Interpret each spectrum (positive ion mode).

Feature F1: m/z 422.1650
strong (>30%): 123.0440 [C7H7O2+] 175.0387 [C10H7O3+] 181.0492 [C9H9O4+] 193.0493 [C10H9O4+] 207.0649 [C11H11O4+] 225.0753 [C11H13O5+] 243.0859 [C11H15O6+]
medium (5-30%): 85.0288 [C4H5O2+] 119.0494 [C8H7O+] 139.0386 [C7H7O3+] 147.0438 [C9H7O2+] 165.0544 [C9H9O3+] 179.0697 [C10H11O3+] 211.0597 [C10H11O5+]
Identity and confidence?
Likely formula C17H24O11 ([M+NH4]+, ion C17H28NO11+). Estimated probability 0.99. It comes off at 210 s.
Possible structures for C17H24O11 [M+NH4]+ (probability): Feretoside, COC(=O)C1=COC(OC2OC(CO)C(O)C(O)C2O)C2C(CO)=CC(O)C12: 7% | COC(=O)C1=COC(OC2OC(CO)C(O)C(O)C2O)C2C1(O)CC1OC12C: 5% | gardenoside, COC(=O)C1=COC(OC2OC(CO)C(O)C(O)C2O)C2C1C=CC2(O)CO: 3% | something else: 85%

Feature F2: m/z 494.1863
strong (>30%): 85.0288 [C4H5O2+] 127.0389 [C6H7O3+] 145.0493 [C6H9O4+] 153.0544 [C8H9O3+]
medium (5-30%): 91.0394 [C3H7O3+] 97.0287 [C5H5O2+] 109.0288 [C6H5O2+] 163.0597 [C6H11O5+]
weak (<5%): 61.0292 [C2H5O2+] 69.0341 [C4H5O+] 121.0284
Annotation?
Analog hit: a known compound | C=CCc1ccc(OC2OC(COC3OC(CO)C(O)C(O)C3O)C(O)C(O)C2O)c(O)c1 | [M+NH4]+ | delta +1.9793 | +O -CH2. Ion C20H32NO13+, neutral C20H28O13. Treat the relationship as a lead only. It comes off at 222 s.

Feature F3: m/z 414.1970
strong (>30%): 73.0290 [C3H5O2+] 85.0289 [C4H5O2+] 97.0287 [C5H5O2+] 115.0391 [C5H7O3+] 127.0390 [C6H7O3+] 145.0494 [C6H9O4+]
medium (5-30%): 57.0342 [C3H5O+] 61.0291 [C2H5O2+] 69.0341 [C4H5O+] 133.0495 [C5H9O4+] 144.0654 162.0759 163.0598 [C6H11O5+] 180.0864
Which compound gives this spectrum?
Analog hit: 3-Hexenylvicianoside | CCC=CCCOC1OC(COC2OCC(O)C(O)C2O)C(O)C(O)C1O | [M+NH4]+ | delta +1.9793 | +O -CH2. Ion C16H32NO11+, neutral C16H28O11. The link is tentative. It comes off at 226 s.

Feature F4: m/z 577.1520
strong (>30%): 163.0386 [C9H7O3+] 347.0731 [C15H16NaO8+] 577.1520 [C25H30NaO14+ (precursor)]
medium (5-30%): 235.0571 [C10H12NaO5+] 253.0681 [C10H14NaO6+] 325.0915 [C15H17O8+] 365.0846 [C15H18NaO9+]
weak (<5%): 127.0393 [C6H7O3+] 185.0214 [C9H6NaO3+] 313.8634
Identity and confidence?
Likely formula C25H30O14 ([M+Na]+, ion C25H30NaO14+). Class: Prenol lipids. Estimated probability 0.99. It comes off at 227 s.
Possible structures for C25H30O14 [M+Na]+ (probability): Lippioside II, CC1(O)C(O)CC2C(C(=O)O)=COC(OC3OC(COC(=O)C=Cc4ccc(O)c(O)c4)C(O)C(O)C3O)C21: 17% | CC1C(O)C(O)C2C(C(=O)O)=COC(OC3OC(CO)C(O)C(O)C3OC(=O)C=Cc3ccc(O)c(O)c3)C12 (in silico): 8% | CC1(O)C(O)CC2C(C(=O)O)=COC(OC3OC(CO)C(O)C(O)C3OC(=O)C=Cc3ccc(O)c(O)c3)C21 (in silico): 4% | O=C(C=Cc1ccc(O)c(O)c1)OC1C(OC2OC=C(C(=O)O)C3CC(O)C(CO)C23)OC(CO)C(O)C1O (in silico): 3% | something else: 68%

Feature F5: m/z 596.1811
strong (>30%): 147.0439 [C9H7O2+] 189.0544 [C11H9O3+] 207.0649 [C11H11O4+]
medium (5-30%): 85.0288 [C4H5O2+] 97.0290 [C5H5O2+] 127.0390 [C6H7O3+] 145.0493 [C6H9O4+] 163.0604 [C6H11O5+] 165.0543 [C9H9O3+] 175.0389 [C10H7O3+] 179.0703 [C10H11O3+] 193.0492 [C10H9O4+] 225.0761 [C11H13O5+] 381.0822
What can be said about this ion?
Likely formula C23H30O17 ([M+NH4]+, ion C23H34NO17+). Estimated probability 0.97. It comes off at 231 s.

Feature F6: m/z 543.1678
strong (>30%): 543.1677 [C22H32NaO14+ (precursor)]
medium (5-30%): 335.0943 [C11H20NaO10+]
weak (<5%): 149.0594 [C9H9O2+] 159.0433 [C10H7O2+] 177.0541 [C10H9O3+] 200.0440 [C10H9NaO3+•] 219.0173 279.0390 304.0791 [C12H16O9+•] 317.0828 411.1266 [C17H24NaO10+] 445.1020 481.1317 [C20H26NaO12+ (loss of C2H6O2)] 487.1128
What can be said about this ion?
Likely formula C22H32O14 ([M+Na]+, ion C22H32NaO14+). Estimated probability 0.99. It comes off at 231 s.
Possible structures for C22H32O14 [M+Na]+ (probability): COC(=O)C1=COC(OC2OC(COC3OCC(O)C(O)C3O)C(O)C(O)C2O)C2C(CO)=CCC12: 15% | COC(=O)C1=COC(OC2OC(COC3OCC(O)C(O)C3O)C(O)C(O)C2O)C2C1=CCC2(C)O (in silico): 8% | COC(=O)C1=COC(OC2OC(COC3OCC(O)(CO)C3O)C(O)C(O)C2O)C2C(CO)=CCC12: 5% | something else: 72%

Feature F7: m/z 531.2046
strong (>30%): 347.0944 [C12H20NaO10+] 531.2042 [C22H36NaO13+ (precursor)]
medium (5-30%): 369.1514 [C16H26NaO8+]
weak (<5%): 207.0993
Identity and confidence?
Likely formula C22H36O13 ([M+Na]+, ion C22H36NaO13+). Estimated probability 0.97. It comes off at 232 s.

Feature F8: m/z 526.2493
strong (>30%): 85.0289 [C4H5O2+] 121.1013 [C9H13+] 127.0390 [C6H7O3+] 145.0494 [C6H9O4+] 167.1065 [C10H15O2+]
medium (5-30%): 75.0446 [C3H7O2+] 91.0395 [C3H7O3+] 93.0703 [C7H9+] 97.0288 [C5H5O2+] 109.0288 [C6H5O2+] 123.1168 [C9H15+] 139.1116 [C9H15O+] 149.0959 [C10H13O+] 163.0599 [C6H11O5+]
Best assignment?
Likely formula C22H36O13 ([M+NH4]+, ion C22H40NO13+). Estimated probability 0.98. It comes off at 232 s.

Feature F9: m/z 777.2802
strong (>30%): 149.0596 [C9H9O2+] 177.0545 [C10H9O3+] 209.0806 [C11H13O4+]
medium (5-30%): 159.0442 [C10H7O2+] 167.0701 [C9H11O3+] 181.0858 [C10H13O3+] 191.0701 [C11H11O3+] 195.0648 [C10H11O4+] 227.0911 [C11H15O5+]
weak (<5%): 121.0648
What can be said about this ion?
Ion formula C34H49O20+; adduct and structure open. Estimated probability 0.98. It comes off at 232 s.
Possible structures for C17H24O10 [2M+H]+ (probability): Verbenalin, COC(=O)C1=COC(OC2OC(CO)C(O)C(O)C2O)C2C(C)CC(=O)C12: 14% | COC(=O)C1=COC(OC2OC(CO)C(O)C(O)C2O)C2=C(CO)CCC12: 12% | COC(=O)C1=COC(OC2OC(CO)C(O)C(O)C2O)C2=C(C)C(O)CC12: 4% | something else: 70%

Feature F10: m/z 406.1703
strong (>30%): 149.0595 [C9H9O2+] 177.0544 [C10H9O3+] 209.0805 [C11H13O4+]
medium (5-30%): 121.0648 159.0438 [C10H7O2+] 167.0700 [C9H11O3+] 181.0856 [C10H13O3+] 191.0699 [C11H11O3+] 195.0650 [C10H11O4+] 227.0910 [C11H15O5+]
weak (<5%): 79.0547
Best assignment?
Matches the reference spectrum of Geniposide. Formula C17H24O10, ion [M+NH4]+, structure COC(=O)C1=COC(OC2OC(CO)C(O)C(O)C2O)C2C(CO)=CCC12. Isomers are not excluded. It comes off at 233 s.

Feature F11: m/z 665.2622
strong (>30%): 371.1667 [C16H28NaO8+] 503.2090 [C21H36NaO12+] 665.2598 [C27H46NaO17+ (precursor)]
weak (<5%): 317.0857 [C13H17O9+]
Identity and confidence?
Likely formula C27H46O17 ([M+Na]+, ion C27H46NaO17+). Estimated probability 0.93. It comes off at 237 s.

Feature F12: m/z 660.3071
strong (>30%): 169.1221 [C10H17O2+] 187.1326 [C10H19O3+]
medium (5-30%): 85.0288 [C4H5O2+] 97.0288 [C5H5O2+] 115.0393 [C5H7O3+] 123.1168 [C9H15+] 145.0497 [C6H9O4+] 151.1113 [C10H15O+]
weak (<5%): 73.0290 [C3H5O2+] 81.0704 [C6H9+] 127.0392
What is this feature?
Likely formula C27H46O17 ([M+NH4]+, ion C27H50NO17+). Estimated probability 0.99. It comes off at 238 s.

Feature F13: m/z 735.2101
strong (>30%): 217.0467 [C10H10NaO4+] 379.0992 [C16H20NaO9+]
medium (5-30%): 185.0421 [C6H10NaO5+]
What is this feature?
Ion formula C32H40NaO18+; adduct and structure open. Estimated probability 1.00. It comes off at 239 s.

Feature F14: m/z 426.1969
strong (>30%): 73.0289 [C3H5O2+] 85.0289 [C4H5O2+] 97.0286 [C5H5O2+] 115.0391 [C5H7O3+] 145.0493 [C6H9O4+]
medium (5-30%): 57.0342 [C3H5O+] 61.0291 [C2H5O2+] 69.0341 [C4H5O+] 127.0388 [C6H7O3+] 133.0494 [C5H9O4+] 144.0654 162.0756 [C6H12NO4+] 163.0598 [C6H11O5+] 180.0863 [C6H14NO5+]
Best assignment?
Likely formula C17H28O11 ([M+NH4]+, ion C17H32NO11+). Class: Fatty Acyls. Estimated probability 0.99. It comes off at 247 s.

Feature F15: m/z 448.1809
strong (>30%): 71.0497 [C4H7O+] 85.0288 [C4H5O2+] 129.0546 [C6H9O3+]
medium (5-30%): 83.0496 [C5H7O+] 111.0443 [C6H7O2+] 127.0389 [C6H7O3+] 144.0652 145.0493 [C6H9O4+] 147.0650 [C6H11O4+] 162.0758 [C6H12NO4+]
weak (<5%): 57.0342 97.0288 [C5H5O2+] 180.0862
What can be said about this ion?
Likely formula C19H26O11 ([M+NH4]+, ion C19H30NO11+). Estimated probability 0.99. It comes off at 248 s.
Possible structures for C19H26O11 [M+NH4]+ (probability): CC1OC(OCC2OC(OC(=O)c3ccccc3)C(O)C(O)C2O)C(O)C(O)C1O (in silico): 11% | something else: 89%

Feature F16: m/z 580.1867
strong (>30%): 149.0595 [C9H9O2+] 177.0543 [C10H9O3+] 191.0699 [C11H11O3+] 209.0805 [C11H13O4+]
medium (5-30%): 121.0645 [C8H9O+] 159.0447 [C10H7O2+] 167.0701 [C9H11O3+] 181.0855 [C10H13O3+] 195.0646 [C10H11O4+] 337.7266 383.0972 [C17H19O10+]
weak (<5%): 85.0290 [C4H5O2+] 113.0166 337.6909
What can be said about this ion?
Likely formula C23H30O16 ([M+NH4]+, ion C23H34NO16+). Estimated probability 0.99. It comes off at 251 s.

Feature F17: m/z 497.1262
strong (>30%): 453.1364 [C19H26NaO11+ (loss of CO2)] 497.1256 [C20H26NaO13+ (precursor)]
medium (5-30%): 217.0475 [C10H10NaO4+] 227.0527 [C8H12NaO6+] 245.0631 [C8H14NaO7+] 249.0731 [C11H14NaO5+] 271.0427 [C9H12NaO8+] 289.0529 [C9H14NaO9+] 411.1262 [C17H24NaO10+ (loss of C3H2O3)]
weak (<5%): 97.9218 131.0716 217.0665 231.0630 [C11H12NaO4+] 435.1256 [C19H24NaO10+ (loss of CH2O3)]
What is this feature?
Likely formula C20H26O13 ([M+Na]+, ion C20H26NaO13+). Estimated probability 0.93. It comes off at 256 s.

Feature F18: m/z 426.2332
strong (>30%): 71.0497 [C4H7O+] 85.0289 [C4H5O2+] 129.0546 [C6H9O3+] 147.0649 [C6H11O4+]
medium (5-30%): 83.0498 [C5H7O+] 111.0444 [C6H7O2+] 127.0391 [C6H7O3+] 145.0492 [C6H9O4+] 164.0918 [C6H14NO4+]
weak (<5%): 57.0343 [C3H5O+] 75.0446 [C3H7O2+]
What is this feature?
Likely formula C18H32O10 ([M+NH4]+, ion C18H36NO10+). Class: Fatty Acyls. Estimated probability 0.99. It comes off at 258 s.
Possible structures for C18H32O10 [M+NH4]+ (probability): CCC=CCCOC1OC(COC2OC(C)C(O)C(O)C2O)C(O)C(O)C1O: 17% | something else: 83%

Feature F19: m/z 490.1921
strong (>30%): 85.0288 [C4H5O2+] 127.0390 [C6H7O3+] 131.0491 [C9H7O+] 145.0494 [C6H9O4+] 149.0596 [C9H9O2+]
medium (5-30%): 69.0342 [C4H5O+] 91.0394 [C3H7O3+] 97.0287 [C5H5O2+] 109.0286 [C6H5O2+] 163.0599 [C6H11O5+]
weak (<5%): 61.0291 [C2H5O2+] 99.0443 [C5H7O2+] 144.0653
Which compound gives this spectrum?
Level 3: related to the [M+NH4]+ ion of a known compound, C=CCc1ccc(OC2OC(COC3OC(CO)C(O)C(O)C3O)C(O)C(O)C2O)c(O)c1, with -H2 (-2.0157 Da). So [M+NH4]+ of C21H28O12. The formula is firmer than the structure. It comes off at 258 s.

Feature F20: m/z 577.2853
strong (>30%): 217.1583 [C15H21O+] 235.1687 [C15H23O2+] 253.1795 [C15H25O3+]
medium (5-30%): 189.1638 [C14H21+]
weak (<5%): 85.0286 [C4H5O2+] 145.0494
Annotation?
Best ion formula, uncertain: C27H45O13+. Estimated probability 0.89. It comes off at 261 s.

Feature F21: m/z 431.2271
strong (>30%): 233.1532 [C15H21O2+] 251.1637 [C15H23O3+] 269.1743 [C15H25O4+]
medium (5-30%): 137.0959 [C9H13O+] 163.1115 [C11H15O+] 181.1220 [C11H17O2+] 193.1221 [C12H17O2+] 197.1170 [C11H17O3+] 205.1585 [C14H21O+] 207.1378 [C13H19O2+] 215.1428 [C15H19O+]
weak (<5%): 85.0289 [C4H5O2+] 187.1478 [C14H19+] 191.1427 [C13H19O+]
What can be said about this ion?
Likely formula C21H34O9 ([M+H]+, ion C21H35O9+). Estimated probability 0.93. It comes off at 263 s.
Possible structures for C21H34O9 [M+H]+ (probability): CC1=C2CC(=O)C(C)C2CC(O)(C(C)(C)O)C(OC2OC(CO)C(O)C(O)C2O)C1: 8% | CC1=C2CC(O)(C(C)(C)O)C(OC3OC(CO)C(O)C(O)C3O)CCC2C(C)C1=O: 4% | something else: 88%

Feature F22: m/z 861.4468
strong (>30%): 251.1637 [C15H23O3+] 269.1743 [C15H25O4+]
medium (5-30%): 163.1114 [C11H15O+] 233.1534 [C15H21O2+]
What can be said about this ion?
Ion formula C42H69O18+; adduct and structure open. Estimated probability 0.99. It comes off at 263 s.

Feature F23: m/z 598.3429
strong (>30%): 85.0653 [C5H9O+] 95.0859 [C7H11+] 109.1013 [C8H13+] 121.1012 [C9H13+] 127.1117 [C8H15O+] 203.1792 [C15H23+] 221.1896 [C15H25O+] 239.2004 [C15H27O2+]
medium (5-30%): 85.0288 [C4H5O2+] 119.0856 [C9H11+] 145.0498 [C6H9O4+] 147.1165 [C11H15+] 163.1479 [C12H19+] 177.1638 [C13H21+]
What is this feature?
Likely formula C27H48O13 ([M+NH4]+, ion C27H52NO13+). Estimated probability 0.94. It comes off at 264 s.

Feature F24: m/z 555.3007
strong (>30%): 177.1635 [C13H21+] 195.1741 [C13H23O+] 213.1845 [C13H25O2+]
medium (5-30%): 71.0498 [C4H7O+] 85.0288 [C4H5O2+] 109.1014 [C8H13+] 121.1012 [C9H13+] 145.0494 [C6H9O4+] 231.1954 [C13H27O3+]
weak (<5%): 81.0703 [C6H9+] 95.0858 [C7H11+] 123.1168 127.0391 [C6H7O3+] 153.1271
What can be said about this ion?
Ion formula C25H47O13+; adduct and structure open. Estimated probability 1.00. It comes off at 266 s.

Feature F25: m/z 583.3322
strong (>30%): 109.1016 [C8H13+] 113.0963 [C7H13O+] 145.0495 [C6H9O4+] 205.1947 [C15H25+] 223.2052 [C15H27O+] 241.2159 [C15H29O2+]
medium (5-30%): 85.0288 [C4H5O2+] 95.0858 [C7H11+] 99.0804 [C6H11O+] 123.1170 [C9H15+] 127.0390 [C6H7O3+] 135.1167 [C10H15+] 149.1324 [C11H17+] 337.7370
What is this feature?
Likely formula C27H50O13 ([M+H]+, ion C27H51O13+). Estimated probability 0.92. It comes off at 270 s.

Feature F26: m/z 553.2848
strong (>30%): 175.1479 [C13H19+] 193.1584 [C13H21O+] 211.1689 [C13H23O2+]
medium (5-30%): 71.0497 [C4H7O+] 85.0289 [C4H5O2+] 105.0702 [C8H9+] 107.0857 [C8H11+] 119.0857 [C9H11+] 133.1012 [C10H13+] 135.1166 [C10H15+] 145.0495 [C6H9O4+]
weak (<5%): 87.0808 127.0390
What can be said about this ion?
Ion formula C25H45O13+; adduct and structure open. Estimated probability 0.98. It comes off at 272 s.

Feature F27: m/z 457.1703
strong (>30%): 57.0706 [C4H9+] 127.0390 [C6H7O3+] 165.0544 [C9H9O3+] 193.0492 [C10H9O4+] 211.0597 [C10H11O5+] 229.1066 [C11H17O5+] 247.1172 [C11H19O6+]
medium (5-30%): 85.0653 [C5H9O+] 97.0286 [C5H5O2+] 109.0287 [C6H5O2+] 121.0645 [C8H9O+] 145.0494 [C6H9O4+] 175.0385 [C10H7O3+] 273.0949
What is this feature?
Likely formula C21H28O11 ([M+H]+, ion C21H29O11+). Estimated probability 0.73. It comes off at 276 s.

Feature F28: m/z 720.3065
strong (>30%): 177.0544 [C10H9O3+] 195.0650 [C10H11O4+]
medium (5-30%): 93.0702 [C7H9+] 121.1012 [C9H13+] 149.0596 [C9H9O2+] 149.0960 [C10H13O+] 167.0701 [C9H11O3+] 167.1065 [C10H15O2+] 325.1429 [C20H21O4+] 343.1536 [C20H23O5+]
weak (<5%): 175.0389 279.1377 297.1483 [C19H21O3+]
Which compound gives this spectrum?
Likely formula C32H46O17 ([M+NH4]+, ion C32H50NO17+). Estimated probability 0.99. It comes off at 280 s.

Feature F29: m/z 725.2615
strong (>30%): 725.2617 [C32H46NaO17+ (precursor)]
medium (5-30%): 369.1512 [C16H26NaO8+] 545.1990 [C26H34NaO11+] 563.2106 [C26H36NaO12+]
weak (<5%): 203.0523 [C6H12NaO6+] 501.2080 [C25H34NaO9+] 519.2210 527.1879 [C26H32NaO10+] 707.2573
What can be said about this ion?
Likely formula C32H46O17 ([M+Na]+, ion C32H46NaO17+). Estimated probability 0.99. It comes off at 280 s.

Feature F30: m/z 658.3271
strong (>30%): 81.0704 [C6H9+] 85.0289 [C4H5O2+] 127.0390 [C6H7O3+] 145.0494 [C6H9O4+] 163.0599 [C6H11O5+]
medium (5-30%): 97.0286 [C5H5O2+] 137.1323 [C10H17+] 325.1120 [C12H21O10+]
weak (<5%): 61.0293 91.0397 [C3H7O3+] 95.0862 109.0290 [C6H5O2+] 289.0920 [C12H17O8+] 299.1287
What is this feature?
Likely formula C28H48O16 ([M+NH4]+, ion C28H52NO16+). Estimated probability 0.99. It comes off at 280 s.

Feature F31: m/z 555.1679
strong (>30%): 347.0942 [C12H20NaO10+] 555.1672 [C23H32NaO14+ (precursor)]
medium (5-30%): 231.0629 [C11H12NaO4+] 433.1278
weak (<5%): 335.0973 [C13H19O10+]
What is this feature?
Ion formula C23H32NaO14+; adduct and structure open. Estimated probability 0.92. It comes off at 281 s.

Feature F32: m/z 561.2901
strong (>30%): 219.1741 [C15H23O+]
medium (5-30%): 163.1114 [C11H15O+] 237.1846 [C15H25O2+] 347.0946
weak (<5%): 85.0288 [C4H5O2+]
Which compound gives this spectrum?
Likely formula C27H44O12 ([M+H]+, ion C27H45O12+). Estimated probability 0.96. It comes off at 283 s.

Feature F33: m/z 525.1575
strong (>30%): 231.0624 [C11H12NaO4+] 317.0838 [C11H18NaO9+] 525.1561 [C22H30NaO13+ (precursor)]
medium (5-30%): 123.1166 [C9H15+] 169.1217 [C10H17O2+] 177.0542 [C10H9O3+]
weak (<5%): 149.0593 187.1327
What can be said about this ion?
Likely formula C22H30O13 ([M+Na]+, ion C22H30NaO13+). Estimated probability 0.98. It comes off at 289 s.

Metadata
Organism: Gardenia jasminoides
Mass spectrometer: Orbitrap Fusion
Sample: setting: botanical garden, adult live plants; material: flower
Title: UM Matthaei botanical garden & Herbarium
